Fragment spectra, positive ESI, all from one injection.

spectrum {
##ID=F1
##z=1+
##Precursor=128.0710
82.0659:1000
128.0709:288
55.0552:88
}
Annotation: Composition C6H10NO2+; not identified further. RT = 659 s.
Ranked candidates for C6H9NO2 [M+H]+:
  4-Methylene-proline, C=C1CNC(C(=O)O)C1 (0.23)
  2,3,4,5-tetrahydropyridine-2-carboxylic acid, O=C(O)C1CCCC=N1 (0.12)
  [(2R)-4-methylidenepyrrolidin-2-yl] formate, C=C1CNC(OC=O)C1 (0.09)
  5-methyl-2,3-dihydro-1H-pyrrole-2-carboxylic acid, CC1=CCC(C(=O)O)N1 (0.04)
  something else (0.52)
Annotated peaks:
  55.0552 C4H7+ (loss of C2H3NO2)
  82.0659 C5H8N+ (loss of CH2O2)
  128.0709 precursor

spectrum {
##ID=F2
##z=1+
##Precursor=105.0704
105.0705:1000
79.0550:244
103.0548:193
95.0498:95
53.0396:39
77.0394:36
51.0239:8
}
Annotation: Composition C8H9+; not identified further. RT = 859 s.
Annotated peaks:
  53.0396 C4H5+ (loss of C4H4)
  77.0394 C6H5+ (loss of C2H4)
  79.0550 C6H7+ (loss of C2H2)
  105.0705 precursor

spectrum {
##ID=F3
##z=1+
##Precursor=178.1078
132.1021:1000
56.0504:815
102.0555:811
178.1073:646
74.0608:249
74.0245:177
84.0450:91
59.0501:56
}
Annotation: Ion C7H16NO4+, likely [M+H]+ of C7H15NO4; structure open. Class: Carboxylic acids and derivatives. RT = 507 s.
Ranked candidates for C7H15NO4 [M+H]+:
  2-amino-4-(2-methoxyethoxy)butanoic acid, COCCOCCC(N)C(=O)O (0.41)
  something else (0.59)
Annotated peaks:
  56.0504 C3H6N+
  59.0501 C3H7O+
  74.0245 C2H4NO2+
  74.0608 C3H8NO+
  84.0450 C4H6NO+ (loss of C3H10O3)
  102.0555 C4H8NO2+ (loss of C3H8O2)
  132.1021 C6H14NO2+ (loss of CH2O2)
  178.1073 precursor

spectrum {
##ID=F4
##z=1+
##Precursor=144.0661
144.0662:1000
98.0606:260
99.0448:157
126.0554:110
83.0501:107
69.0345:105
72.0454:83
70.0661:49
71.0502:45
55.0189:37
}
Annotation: Composition C6H10NO3+; not identified further. May be an in-source fragment. RT = 505 s.
Annotated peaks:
  55.0189 C3H3O+ (loss of C3H7NO2)
  69.0345 C4H5O+ (loss of C2H5NO2)
  70.0661 C4H8N+ (loss of C2H2O3)
  71.0502 C4H7O+ (loss of C2H3NO2)
  72.0454 C3H6NO+ (loss of C3H4O2)
  83.0501 C5H7O+ (loss of CH3NO2)
  98.0606 C5H8NO+ (loss of CH2O2)
  99.0448 C5H7O2+ (loss of CH3NO)
  126.0554 C6H8NO2+ (loss of H2O)
  144.0662 precursor

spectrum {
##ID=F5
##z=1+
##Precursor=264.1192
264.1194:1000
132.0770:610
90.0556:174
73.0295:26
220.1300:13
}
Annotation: Ion C9H18N3O6+, likely [M+H]+ of C9H17N3O6; structure open. Class: Carboxylic acids and derivatives. RT = 746 s.
Ranked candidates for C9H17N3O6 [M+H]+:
  Creatine riboside, CN(CC(=O)O)C(N)=NC1OC(CO)C(O)C1O (0.35)
  CN(CC(=O)OC1OCC(O)C(O)C1O)C(=N)N (in silico) (0.03)
  something else (0.62)
Annotated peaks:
  73.0295 C3H5O2+
  90.0556 C3H8NO2+
  132.0770 C4H10N3O2+
  264.1194 precursor

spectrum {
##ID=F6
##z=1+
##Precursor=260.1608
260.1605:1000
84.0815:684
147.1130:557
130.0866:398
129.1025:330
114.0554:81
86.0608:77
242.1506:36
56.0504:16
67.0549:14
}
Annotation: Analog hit: Alpha-Aspartyl-lysine | NCCCCC(NC(=O)C(N)CC(=O)O)C(=O)O | [M+H]+ | delta -1.9793 | +CH2 -O. (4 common, 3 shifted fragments) Likely C11H21N3O4, observed as [M+H]+. The formula is firmer than the structure. RT = 636 s.
Annotated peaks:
  84.0815 C5H10N+
  86.0608 C4H8NO+
  129.1025 C6H13N2O+
  130.0866 C6H12NO2+
  147.1130 C6H15N2O2+
  242.1506 C11H20N3O3+ (loss of H2O)
  260.1605 precursor

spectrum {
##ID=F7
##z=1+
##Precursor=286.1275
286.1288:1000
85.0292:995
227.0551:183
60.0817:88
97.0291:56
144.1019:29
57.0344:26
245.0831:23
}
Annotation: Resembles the [M+H]+ spectrum of CAR 6:1;O2 (m/z 290.1598); the precursor differs by -H4. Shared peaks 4, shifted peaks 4. Likely C13H19NO6, observed as [M+H]+. Probably four fewer hydrogens (two more double bonds or rings); the site is not known. Treat the relationship as a lead only. RT = 572 s.
Annotated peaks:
  57.0344 C3H5O+
  60.0817 C3H10N+
  85.0292 C4H5O2+
  97.0291 C5H5O2+
  144.1019 C7H14NO2+
  227.0551 C10H11O6+ (loss of C3H9N)
  286.1288 precursor

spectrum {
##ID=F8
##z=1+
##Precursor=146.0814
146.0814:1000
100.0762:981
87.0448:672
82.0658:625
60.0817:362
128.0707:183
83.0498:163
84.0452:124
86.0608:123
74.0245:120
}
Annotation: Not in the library, but it fragments like a known compound (CCC(NCCCC(=O)O)C(=O)O) offset by -44.0262 = -C2H4O. 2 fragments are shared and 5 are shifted. That gives C6H11NO3 ([M+H]+). Treat the relationship as a lead only. RT = 659 s.
Annotated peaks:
  82.0658 C5H8N+ (loss of CH2O2 + H2O)
  87.0448 C4H7O2+ (loss of C2H5NO)
  100.0762 C5H10NO+ (loss of CH2O2)
  128.0707 C6H10NO2+ (loss of H2O)
  146.0814 precursor

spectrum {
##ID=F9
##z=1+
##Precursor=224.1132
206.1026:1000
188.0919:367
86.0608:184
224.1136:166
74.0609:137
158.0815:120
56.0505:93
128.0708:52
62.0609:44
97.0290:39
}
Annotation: Ion C8H18NO6+, likely [M+H]+ of C8H17NO6; structure open. Class: Organooxygen compounds. RT = 613 s.
Ranked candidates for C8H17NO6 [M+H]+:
  O=CC(NCCO)C(O)C(O)C(O)CO (in silico) (0.12)
  3-(2-hydroxyethylamino)-6-(hydroxymethyl)oxane-2,4,5-triol, OCCNC1C(O)OC(CO)C(O)C1O (0.07)
  OCCNCC1OC(O)(CO)C(O)C1O (0.04)
  something else (0.77)
Annotated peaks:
  56.0505 C3H6N+
  62.0609 C2H8NO+
  74.0609 C3H8NO+
  86.0608 C4H8NO+
  128.0708 C6H10NO2+ (loss of C2H8O4)
  158.0815 C7H12NO3+ (loss of CH6O3)
  188.0919 C8H14NO4+ (loss of 2 H2O)
  206.1026 C8H16NO5+ (loss of H2O)
  224.1136 precursor

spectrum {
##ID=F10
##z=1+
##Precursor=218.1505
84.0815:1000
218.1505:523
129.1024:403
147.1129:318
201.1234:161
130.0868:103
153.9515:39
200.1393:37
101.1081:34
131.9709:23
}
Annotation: Composition C9H20N3O3+; not identified further. Class: Carboxylic acids and derivatives. RT = 756 s.
Annotated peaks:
  84.0815 C5H10N+
  129.1024 C6H13N2O+ (loss of C3H7NO2)
  130.0868 C6H12NO2+ (loss of C3H8N2O)
  147.1129 C6H15N2O2+ (loss of C3H5NO)
  201.1234 C9H17N2O3+ (loss of NH3)
  218.1505 precursor

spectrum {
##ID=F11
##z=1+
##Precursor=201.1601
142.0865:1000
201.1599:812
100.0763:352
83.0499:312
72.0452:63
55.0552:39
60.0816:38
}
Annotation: Composition C10H21N2O2+; not identified further. RT = 745 s.
Ranked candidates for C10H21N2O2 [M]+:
  CC(=O)CC(C[N+](C)(C)C)NC(C)=O (in silico) (0.13)
  CC(=O)NC(=O)CCCC[N+](C)(C)C (in silico) (0.03)
  something else (0.84)
Annotated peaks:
  72.0452 C3H6NO+
  83.0499 C5H7O+
  100.0763 C5H10NO+
  142.0865 C7H12NO2+ (loss of C3H9N)
  201.1599 precursor

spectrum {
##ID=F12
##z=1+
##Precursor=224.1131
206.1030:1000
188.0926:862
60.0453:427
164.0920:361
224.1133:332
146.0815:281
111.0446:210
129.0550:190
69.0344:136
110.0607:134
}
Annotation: Ion C8H18NO6+, likely [M+H]+ of C8H17NO6; structure open. Class: Organooxygen compounds. RT = 524 s.
Ranked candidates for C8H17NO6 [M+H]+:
  N-(1,3,4,5,6-pentahydroxyhexan-2-yl)acetamide, CC(=O)NC(CO)C(O)C(O)C(O)CO (0.45)
  N-[(2S,3R,4R,5R)-2,3,4,5,6-pentahydroxyhexyl]acetamide, CC(=O)NCC(O)C(O)C(O)C(O)CO (0.10)
  CC(=O)NC(CO)C(O)C(CO)OCO (0.04)
  something else (0.41)
Annotated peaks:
  60.0453 C2H6NO+
  69.0344 C4H5O+
  110.0607 C6H8NO+
  111.0446 C6H7O2+
  129.0550 C6H9O3+ (loss of C2H9NO3)
  146.0815 C6H12NO3+ (loss of C2H6O3)
  164.0920 C6H14NO4+ (loss of C2H4O2)
  188.0926 C8H14NO4+ (loss of 2 H2O)
  206.1030 C8H16NO5+ (loss of H2O)
  224.1133 precursor

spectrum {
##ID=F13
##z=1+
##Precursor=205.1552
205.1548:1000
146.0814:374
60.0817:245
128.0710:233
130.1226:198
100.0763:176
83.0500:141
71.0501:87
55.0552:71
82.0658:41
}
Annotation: Composition C9H21N2O3+; not identified further. Class: Carboxylic acids and derivatives. RT = 908 s.
Ranked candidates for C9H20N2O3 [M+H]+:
  3-Hydroxy-N6,N6,N6-trimethyl-lysine, C[N+](C)(C)CCCC(O)C(N)C(=O)[O-] (0.38)
  something else (0.62)
Annotated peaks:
  55.0552 C4H7+
  60.0817 C3H10N+
  71.0501 C4H7O+
  82.0658 C5H8N+
  83.0500 C5H7O+
  100.0763 C5H10NO+
  128.0710 C6H10NO2+ (loss of C3H11NO)
  130.1226 C7H16NO+ (loss of C2H5NO2)
  146.0814 C6H12NO3+ (loss of C3H9N)
  205.1548 precursor

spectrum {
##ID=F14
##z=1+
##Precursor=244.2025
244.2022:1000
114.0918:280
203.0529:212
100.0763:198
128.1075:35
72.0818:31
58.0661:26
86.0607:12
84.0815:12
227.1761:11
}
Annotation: Composition C12H26N3O2+; not identified further. Class: Carboxylic acids and derivatives. RT = 681 s.
Annotated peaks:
  58.0661 C3H8N+
  72.0818 C4H10N+
  84.0815 C5H10N+
  86.0607 C4H8NO+
  100.0763 C5H10NO+
  114.0918 C6H12NO+
  128.1075 C7H14NO+
  244.2022 precursor

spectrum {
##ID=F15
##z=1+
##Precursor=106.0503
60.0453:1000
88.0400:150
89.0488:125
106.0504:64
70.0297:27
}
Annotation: Best structure, with high confidence: SERINE, NC(CO)C(=O)O (C3H7NO3, [M+H]+). Class: Carboxylic acids and derivatives. RT = 726 s.
Ranked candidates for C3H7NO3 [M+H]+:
  SERINE, NC(CO)C(=O)O (0.92)
  something else (0.08)
Annotated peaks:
  60.0453 C2H6NO+ (loss of CH2O2)
  88.0400 C3H6NO2+ (loss of H2O)
  106.0504 precursor

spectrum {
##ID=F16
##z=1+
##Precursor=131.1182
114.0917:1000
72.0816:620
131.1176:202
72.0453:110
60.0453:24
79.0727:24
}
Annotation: [M+H]+, C6H14N2O, C(CCCN)NC(C)=O, N-acetylputrescine [level 2]. Compound class: Carboximidic acids and derivatives. RT = 908 s.
Annotated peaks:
  60.0453 C2H6NO+ (loss of C4H9N)
  72.0453 C3H6NO+ (loss of C3H9N)
  72.0816 C4H10N+ (piece *CCCCN)
  114.0917 C6H12NO+ (loss of NH3)
  131.1176 precursor

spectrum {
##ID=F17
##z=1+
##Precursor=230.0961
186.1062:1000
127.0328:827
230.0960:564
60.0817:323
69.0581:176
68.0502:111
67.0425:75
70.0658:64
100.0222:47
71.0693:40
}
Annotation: Putatively Ergothioneine (C9H15N3O2S, [M+H]+): C[N+](C)(C)C(Cc1c[nH]c(=S)[nH]1)C(=O)[O-]. Belongs to Organic acids and derivatives > Carboxylic acids and derivatives. RT = 675 s.
Annotated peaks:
  60.0817 C3H10N+ protonated trimethylamine
  68.0502 C4H6N+
  100.0222 C4H6NS+
  127.0328 C5H7N2S+
  186.1062 C8H16N3S+ (loss of CO2)
  230.0960 precursor

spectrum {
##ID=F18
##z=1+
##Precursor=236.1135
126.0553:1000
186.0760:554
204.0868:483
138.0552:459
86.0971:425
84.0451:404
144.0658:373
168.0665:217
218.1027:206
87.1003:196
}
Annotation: Composition C9H18NO6+; not identified further. Class: Organooxygen compounds. RT = 507 s.
Annotated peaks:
  84.0451 C4H6NO+
  86.0971 C5H12N+
  126.0553 C6H8NO2+
  138.0552 C7H8NO2+ (loss of C2H10O4)
  144.0658 C6H10NO3+ (loss of C3H8O3)
  168.0665 C8H10NO3+ (loss of CH8O3)
  186.0760 C8H12NO4+ (loss of CH6O2)
  204.0868 C8H14NO5+ (loss of CH4O)
  218.1027 C9H16NO5+ (loss of H2O)

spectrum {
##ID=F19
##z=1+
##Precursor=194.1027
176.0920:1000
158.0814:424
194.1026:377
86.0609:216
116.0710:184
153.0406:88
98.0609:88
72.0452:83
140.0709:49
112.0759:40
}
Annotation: Ion C7H16NO5+, likely [M+H]+ of C7H15NO5; structure open. Class: Organooxygen compounds. RT = 513 s.
Ranked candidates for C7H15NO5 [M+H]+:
  5-(ethylamino)oxane-2,3,4,6-tetrol, CCNC1C(O)OC(O)C(O)C1O (0.05)
  2-(ethylaminooxy)-3,4,5-trihydroxypentanal, CCNOC(C=O)C(O)C(O)CO (0.04)
  N-Methylglucosamine, CNC(C=O)C(O)C(O)C(O)CO (0.03)
  something else (0.88)
Annotated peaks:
  72.0452 C3H6NO+
  86.0609 C4H8NO+
  98.0609 C5H8NO+ (loss of C2H8O4)
  116.0710 C5H10NO2+ (loss of C2H6O3)
  140.0709 C7H10NO2+ (loss of 3 H2O)
  158.0814 C7H12NO3+ (loss of 2 H2O)
  176.0920 C7H14NO4+ (loss of H2O)
  194.1026 precursor

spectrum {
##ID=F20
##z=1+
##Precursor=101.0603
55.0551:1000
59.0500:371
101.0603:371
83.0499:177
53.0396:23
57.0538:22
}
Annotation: Ion C5H9O2+, likely [M+H]+ of C5H8O2; structure open. RT = 708 s.
Ranked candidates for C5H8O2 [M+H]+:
  5-valerolactone, O=C1CCCCO1 (0.44)
  Gamma-Valerolactone, CC1CCC(=O)O1 (0.05)
  something else (0.51)
Annotated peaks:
  55.0551 C4H7+ (loss of CH2O2)
  59.0500 C3H7O+ (loss of C2H2O)
  83.0499 C5H7O+ (loss of H2O)
  101.0603 precursor

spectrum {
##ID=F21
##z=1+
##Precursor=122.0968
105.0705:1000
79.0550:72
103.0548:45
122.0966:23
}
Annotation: Composition C8H12N+; not identified further. Class: Benzene and substituted derivatives. RT = 856 s.
Annotated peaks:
  79.0550 C6H7+ (loss of C2H5N)
  105.0705 C8H9+ (loss of NH3)
  122.0966 precursor

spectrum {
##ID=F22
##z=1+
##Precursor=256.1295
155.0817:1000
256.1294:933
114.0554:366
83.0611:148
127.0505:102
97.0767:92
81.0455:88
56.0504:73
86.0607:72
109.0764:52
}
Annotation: Composition C11H18N3O4+; not identified further. Class: Carboxylic acids and derivatives. RT = 524 s.
Annotated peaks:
  56.0504 C3H6N+
  81.0455 C4H5N2+
  83.0611 C4H7N2+
  86.0607 C4H8NO+
  97.0767 C5H9N2+
  109.0764 C6H9N2+
  114.0554 C5H8NO2+
  127.0505 C5H7N2O2+
  155.0817 C7H11N2O2+
  256.1294 precursor

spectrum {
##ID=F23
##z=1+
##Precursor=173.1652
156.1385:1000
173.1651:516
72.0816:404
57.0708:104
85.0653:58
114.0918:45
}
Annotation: Ion C9H21N2O+, likely [M+H]+ of C9H20N2O; structure open. Class: Carboximidic acids and derivatives. RT = 726 s.
Annotated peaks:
  57.0708 C4H9+
  72.0816 C4H10N+
  85.0653 C5H9O+ (loss of C4H12N2)
  114.0918 C6H12NO+ (loss of C3H9N)
  156.1385 C9H18NO+ (loss of NH3)
  173.1651 precursor

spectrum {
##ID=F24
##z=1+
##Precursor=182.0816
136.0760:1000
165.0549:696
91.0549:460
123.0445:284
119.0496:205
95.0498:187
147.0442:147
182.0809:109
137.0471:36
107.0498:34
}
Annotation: Neutral formula C9H11NO3 ([M+H]+); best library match Tyrosine, SMILES NC(Cc1ccc(O)cc1)C(=O)O. Class: Carboxylic acids and derivatives. RT = 573 s.
Annotated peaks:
  91.0549 C7H7+ (loss of C2H5NO3)
  95.0498 C6H7O+ (loss of C3H5NO2)
  107.0498 C7H7O+ (loss of C2H5NO2)
  119.0496 C8H7O+ (loss of CH5NO2)
  123.0445 C7H7O2+ (loss of C2H5NO)
  136.0760 C8H10NO+ (loss of CH2O2)
  147.0442 C9H7O2+ (loss of H2O + NH3)
  165.0549 C9H9O3+ (loss of NH3)
  182.0809 precursor

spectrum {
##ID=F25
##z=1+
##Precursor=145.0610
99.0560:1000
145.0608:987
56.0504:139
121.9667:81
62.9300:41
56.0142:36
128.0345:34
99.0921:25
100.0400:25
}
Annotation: Composition C5H9N2O3+; not identified further. Class: Carboxylic acids and derivatives. RT = 510 s.
Ranked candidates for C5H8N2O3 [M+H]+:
  2-oxo-1,3-diazinane-4-carboxylic acid, O=C1NCCC(C(=O)O)N1 (0.15)
  5-methyl-2-oxoimidazolidine-4-carboxylic acid, CC1NC(=O)NC1C(=O)O (0.07)
  NC1=NC(C(=O)O)CCO1 (in silico) (0.04)
  CC1OC(N)=NC1C(=O)O (in silico) (0.03)
  something else (0.71)
Annotated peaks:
  56.0504 C3H6N+ (loss of C2H3NO3)
  99.0560 C4H7N2O+ (loss of CH2O2)
  145.0608 precursor

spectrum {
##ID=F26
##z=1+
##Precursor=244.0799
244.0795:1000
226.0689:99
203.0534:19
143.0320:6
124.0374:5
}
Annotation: Ion C8H15NNaO6+, likely [M+Na]+ of C8H15NO6; structure open. Class: Organooxygen compounds. RT = 600 s.
Ranked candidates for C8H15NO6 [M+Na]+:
  N-Acetyl-D-Mannosamine, CC(=O)NC(C=O)C(O)C(O)C(O)CO (0.20)
  N#CCC(O)C(O)C(O)C(O)C(O)CO (in silico) (0.09)
  N-acetylglucosamine, CC(=O)NC1C(O)OC(CO)C(O)C1O (0.07)
  something else (0.64)
Annotated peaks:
  124.0374 C4H7NNaO2+
  143.0320 C4H8NaO4+
  203.0534 C6H12NaO6+ (loss of C2H3N)
  226.0689 C8H13NNaO5+ (loss of H2O)
  244.0795 precursor

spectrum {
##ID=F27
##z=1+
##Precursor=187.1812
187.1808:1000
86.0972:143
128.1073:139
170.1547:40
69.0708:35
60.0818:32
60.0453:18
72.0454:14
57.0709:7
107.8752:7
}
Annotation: Composition C10H23N2O+; not identified further. RT = 714 s.
Ranked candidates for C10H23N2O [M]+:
  5-acetamidopentyl(trimethyl)azanium, CC(=O)NCCCCC[N+](C)(C)C (0.45)
  something else (0.55)
Annotated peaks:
  57.0709 C4H9+
  60.0453 C2H6NO+
  60.0818 C3H10N+
  69.0708 C5H9+
  72.0454 C3H6NO+
  86.0972 C5H12N+
  128.1073 C7H14NO+ (loss of C3H9N)
  170.1547 C10H20NO+ (loss of NH3)
  187.1808 precursor

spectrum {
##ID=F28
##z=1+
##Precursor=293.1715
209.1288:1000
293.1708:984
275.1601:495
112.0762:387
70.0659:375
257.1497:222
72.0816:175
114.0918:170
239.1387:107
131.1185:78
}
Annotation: Ion C12H25N2O6+, likely [M+H]+ of C12H24N2O6; structure open. Class: Organooxygen compounds. RT = 633 s.
Ranked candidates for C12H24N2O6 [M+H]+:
  CC(=O)NCCCCNCC(=O)C(O)C(O)C(O)CO (in silico) (0.16)
  something else (0.84)
Annotated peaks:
  70.0659 C4H8N+
  72.0816 C4H10N+
  112.0762 C6H10NO+
  114.0918 C6H12NO+
  131.1185 C6H15N2O+
  209.1288 C11H17N2O2+ (loss of CH8O4)
  239.1387 C12H19N2O3+ (loss of 3 H2O)
  257.1497 C12H21N2O4+ (loss of 2 H2O)
  275.1601 C12H23N2O5+ (loss of H2O)
  293.1708 precursor

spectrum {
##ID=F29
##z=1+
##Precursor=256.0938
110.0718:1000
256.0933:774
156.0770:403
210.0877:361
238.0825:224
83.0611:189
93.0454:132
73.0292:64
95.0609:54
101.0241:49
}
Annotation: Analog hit: N-Acetylhistidine | CC(=O)NC(Cc1cnc[nH]1)C(=O)O | [M+H]+ | delta +58.0055 | +C2H2O2. 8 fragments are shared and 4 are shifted. That gives C10H13N3O5 ([M+H]+). RT = 690 s.
Annotated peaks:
  83.0611 C4H7N2+
  93.0454 C5H5N2+
  95.0609 C5H7N2+
  101.0241 C4H5O3+
  110.0718 C5H8N3+
  156.0770 C6H10N3O2+
  210.0877 C9H12N3O3+ (loss of CH2O2)
  238.0825 C10H12N3O4+ (loss of H2O)
  256.0933 precursor

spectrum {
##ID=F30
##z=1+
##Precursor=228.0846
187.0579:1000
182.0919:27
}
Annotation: Composition C8H15NNaO5+; not identified further. Another ion of the same compound would help confirm this. RT = 643 s.
Annotated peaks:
  187.0579 C6H12NaO5+ (loss of C2H3N)

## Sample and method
Organism: Homo sapiens
Acquired on: Thermo Q Exactive HF hybrid Orbitrap
Preparation in this study: Stool polar metabolite extraction at 10 mg/mL; HILIC (SeQuant ZIC-pHILIC) LC-MS/MS on Thermo Q Exactive HF with data-dependent acquisition.
This injection: clinical group: not peanut allergic (tolerant); time: infancy; material: feces; allergic infant: Tolerant infant; chromatography: HILIC; SeQuant ZIC-pHILIC (150 x 2.1 mm,5um)
Title: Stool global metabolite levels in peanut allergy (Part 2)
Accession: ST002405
